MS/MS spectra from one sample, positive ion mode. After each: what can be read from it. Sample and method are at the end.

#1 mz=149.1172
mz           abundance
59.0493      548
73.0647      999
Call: Ion C7H17O3+, likely [M+H]+ of C7H16O3; structure open. tR 808 s.
Peaks: m/z 59.0493 C3H7O+; m/z 73.0647 C4H9O+

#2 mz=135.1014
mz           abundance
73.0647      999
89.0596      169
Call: The ion is C6H15O3+. This ion alone may not settle the call. tR 810 s.
Peaks: m/z 73.0647 C4H9O+; m/z 89.0596 C4H9O2+

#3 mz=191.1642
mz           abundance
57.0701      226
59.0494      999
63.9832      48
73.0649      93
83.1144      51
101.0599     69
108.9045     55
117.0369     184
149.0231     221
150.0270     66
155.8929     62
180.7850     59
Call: Ion C10H23O3+, likely [M+H]+ of C10H22O3; structure open. tR 812 s.
Peaks: m/z 57.0701 C4H9+; m/z 59.0494 C3H7O+; m/z 73.0649 C4H9O+; m/z 101.0599 C5H9O2+
Chance of each structure for C10H22O3 [M+H]+: 1-(1-butoxypropan-2-yloxy)propan-2-ol, CCCCOCC(C)OCC(C)O: 0.17; 3-(3-butoxypropoxy)propan-1-ol, CCCCOCCCOCCCO (in silico): 0.03; not listed: 0.80

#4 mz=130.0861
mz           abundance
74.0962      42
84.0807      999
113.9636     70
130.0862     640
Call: Ion C6H12NO2+, likely [M+H]+ of C6H11NO2; structure open. tR 814 s.
Peaks: m/z 74.0962 C4H12N+; m/z 84.0807 C5H10N+; m/z 130.0862 C6H12NO2+ (precursor)

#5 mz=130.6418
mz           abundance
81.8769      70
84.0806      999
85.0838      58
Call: Unassigned. tR 824 s.

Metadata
Listed for the study as a whole: Aspergillaceae sp., Meruliaceae sp.
Mass spectrometer: Q Exactive Plus
Extract: 50/50 methanol/water
Material: unwetted wood shavings
Data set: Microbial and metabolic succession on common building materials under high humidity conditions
